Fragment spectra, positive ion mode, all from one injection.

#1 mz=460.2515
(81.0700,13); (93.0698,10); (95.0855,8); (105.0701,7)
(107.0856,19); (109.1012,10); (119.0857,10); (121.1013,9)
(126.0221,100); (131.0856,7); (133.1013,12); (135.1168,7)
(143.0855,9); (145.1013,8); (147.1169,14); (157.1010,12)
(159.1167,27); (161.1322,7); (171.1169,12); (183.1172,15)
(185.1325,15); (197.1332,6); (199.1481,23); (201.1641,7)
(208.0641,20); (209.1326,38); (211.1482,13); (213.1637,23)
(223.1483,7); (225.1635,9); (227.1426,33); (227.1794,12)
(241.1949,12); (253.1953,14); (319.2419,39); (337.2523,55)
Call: Composition C26H38NO4S+; not identified further. Another ion of the same compound would help confirm this. (p = 0.95). RT 217 s.
Annotated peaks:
- 81.0700 C6H9+
- 93.0698 C7H9+
- 95.0855 C7H11+
- 105.0701 C8H9+
- 107.0856 C8H11+
- 109.1012 C8H13+
- 119.0857 C9H11+
- 121.1013 C9H13+
- 126.0221 C2H8NO3S+
- 131.0856 C10H11+
- 133.1013 C10H13+
- 135.1168 C10H15+
- 143.0855 C11H11+
- 145.1013 C11H13+
- 147.1169 C11H15+
- 157.1010 C12H13+
- 159.1167 C12H15+
- 161.1322 C12H17+
- 171.1169 C13H15+
- 183.1172 C14H15+
- 185.1325 C14H17+
- 197.1332 C15H17+
- 199.1481 C15H19+
- 201.1641 C15H21+
- 208.0641 C7H14NO4S+
- 209.1326 C16H17+
- 211.1482 C16H19+
- 213.1637 C16H21+
- 223.1483 C17H19+
- 225.1635 C17H21+
- 227.1426 C16H19O+
- 227.1794 C17H23+
- 241.1949 C18H25+
- 253.1953 C19H25+
- 319.2419 C24H31+
- 337.2523 C24H33O+

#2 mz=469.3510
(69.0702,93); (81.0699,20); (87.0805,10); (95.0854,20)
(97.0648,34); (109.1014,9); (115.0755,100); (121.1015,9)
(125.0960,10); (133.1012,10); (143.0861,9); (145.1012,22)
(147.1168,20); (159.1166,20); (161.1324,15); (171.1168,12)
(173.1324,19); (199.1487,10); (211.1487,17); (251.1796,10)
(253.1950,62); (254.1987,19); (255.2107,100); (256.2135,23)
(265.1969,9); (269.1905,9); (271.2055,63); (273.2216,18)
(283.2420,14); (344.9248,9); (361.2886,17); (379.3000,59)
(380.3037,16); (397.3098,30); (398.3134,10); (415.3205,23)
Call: C27H49O6+; most likely C27H48O6 as [M+H]+. No structure assigned. Likely class: Steroids and steroid derivatives. (p = 0.95). RT 219 s.
Annotated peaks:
- 69.0702 C5H9+
- 81.0699 C6H9+
- 87.0805 C5H11O+
- 95.0854 C7H11+
- 97.0648 C6H9O+
- 109.1014 C8H13+
- 115.0755 C6H11O2+
- 121.1015 C9H13+
- 125.0960 C8H13O+
- 133.1012 C10H13+
- 143.0861 C11H11+
- 145.1012 C11H13+
- 147.1168 C11H15+
- 159.1166 C12H15+
- 161.1324 C12H17+
- 171.1168 C13H15+
- 173.1324 C13H17+
- 199.1487 C15H19+
- 211.1487 C16H19+
- 251.1796 C19H23+
- 253.1950 C19H25+
- 255.2107 C19H27+
- 379.3000 C27H39O+
- 397.3098 C27H41O2+
- 415.3205 C27H43O3+

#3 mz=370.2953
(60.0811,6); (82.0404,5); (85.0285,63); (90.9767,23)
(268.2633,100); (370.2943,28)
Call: Composition C21H40NO4+; not identified further. (p = 0.99). RT 283 s.
Annotated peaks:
- 60.0811 C3H10N+
- 85.0285 C4H5O2+
- 268.2633 C17H34NO+
- 370.2943 C21H40NO4+ (precursor)

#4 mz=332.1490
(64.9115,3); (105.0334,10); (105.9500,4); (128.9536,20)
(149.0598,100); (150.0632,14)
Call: [M+NH4]+ of C18H18O5: Diethylene glycol dibenzoate, O=C(OCCOCCOC(=O)c1ccccc1)c1ccccc1. (p = 0.96). RT 303 s.
Annotated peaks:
- 105.0334 C7H5O+ benzoyl
- 149.0598 C9H9O2+
Chance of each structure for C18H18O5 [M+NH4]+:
- Diethylene glycol dibenzoate, O=C(OCCOCCOC(=O)c1ccccc1)c1ccccc1 (96%)
- none of these (4%)

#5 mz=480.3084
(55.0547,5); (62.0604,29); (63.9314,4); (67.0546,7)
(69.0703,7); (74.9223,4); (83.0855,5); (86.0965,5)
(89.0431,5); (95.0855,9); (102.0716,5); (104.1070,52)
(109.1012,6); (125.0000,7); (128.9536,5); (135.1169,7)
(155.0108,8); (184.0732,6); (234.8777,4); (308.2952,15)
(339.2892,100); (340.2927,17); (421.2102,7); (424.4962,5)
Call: Composition C23H47NO7P+; not identified further. Likely class: Glycerophospholipids. (p = 1.00). RT 323 s.
Annotated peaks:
- 55.0547 C4H7+
- 62.0604 C2H8NO+
- 67.0546 C5H7+
- 69.0703 C5H9+
- 83.0855 C6H11+
- 86.0965 C5H12N+
- 95.0855 C7H11+
- 104.1070 C5H14NO+
- 109.1012 C8H13+
- 125.0000 C2H6O4P+
- 135.1169 C10H15+
- 155.0108 C3H8O5P+
- 184.0732 C5H15NO4P+
- 308.2952 C20H38NO+
- 339.2892 C21H39O3+

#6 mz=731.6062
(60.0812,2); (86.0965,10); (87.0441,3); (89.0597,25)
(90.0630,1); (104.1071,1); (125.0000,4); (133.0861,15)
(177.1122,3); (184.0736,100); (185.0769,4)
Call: [M+H]+ of SM 36:1;O2, C41H83N2O6P (rule-based lipid annotation). Sum composition; the individual chains are not resolved. RT 347 s.
Annotated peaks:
- 86.0965 C5H12N+
- 125.0000 C2H6O4P+
- 184.0736 C5H15NO4P+

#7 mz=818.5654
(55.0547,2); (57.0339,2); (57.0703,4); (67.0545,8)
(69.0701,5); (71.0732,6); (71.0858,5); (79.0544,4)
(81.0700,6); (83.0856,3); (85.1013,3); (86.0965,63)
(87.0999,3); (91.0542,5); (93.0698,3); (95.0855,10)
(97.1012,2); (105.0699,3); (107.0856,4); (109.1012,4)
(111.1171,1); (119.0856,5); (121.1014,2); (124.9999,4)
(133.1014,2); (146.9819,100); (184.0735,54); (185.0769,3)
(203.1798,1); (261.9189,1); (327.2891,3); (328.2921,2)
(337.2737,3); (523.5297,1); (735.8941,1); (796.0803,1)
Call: C45H82NNaO8P+; most likely C45H82NO8P as [M+Na]+. No structure assigned. Likely class: Glycerophospholipids. (p = 0.92). RT 390 s.
Annotated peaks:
- 57.0703 C4H9+
- 67.0545 C5H7+
- 69.0701 C5H9+
- 71.0858 C5H11+
- 81.0700 C6H9+
- 86.0965 C5H12N+
- 91.0542 C7H7+
- 95.0855 C7H11+
- 109.1012 C8H13+
- 119.0856 C9H11+
- 146.9819 C2H5NaO4P+

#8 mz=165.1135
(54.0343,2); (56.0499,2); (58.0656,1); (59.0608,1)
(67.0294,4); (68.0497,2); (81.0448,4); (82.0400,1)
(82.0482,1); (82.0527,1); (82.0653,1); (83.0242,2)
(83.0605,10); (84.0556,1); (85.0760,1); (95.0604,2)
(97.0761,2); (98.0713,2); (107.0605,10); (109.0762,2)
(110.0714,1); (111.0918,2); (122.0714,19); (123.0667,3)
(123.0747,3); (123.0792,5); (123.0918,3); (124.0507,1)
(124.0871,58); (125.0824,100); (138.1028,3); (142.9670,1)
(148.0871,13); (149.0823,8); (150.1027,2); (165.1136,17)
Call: Composition C8H13N4+; not identified further. (p = 1.00). RT 488 s.
Annotated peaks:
- 67.0294 C3H3N2+
- 81.0448 C4H5N2+
- 83.0605 C4H7N2+
- 107.0605 C6H7N2+
- 122.0714 C6H8N3+
- 124.0871 C6H10N3+
- 125.0824 C5H9N4+
- 148.0871 C8H10N3+
- 149.0823 C7H9N4+
- 165.1136 C8H13N4+ (precursor)

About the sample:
Species: Mus sp.
Acquired on: Q Exactive
Material: small intestine lumen contents
Dataset: Mice GI lumen contents
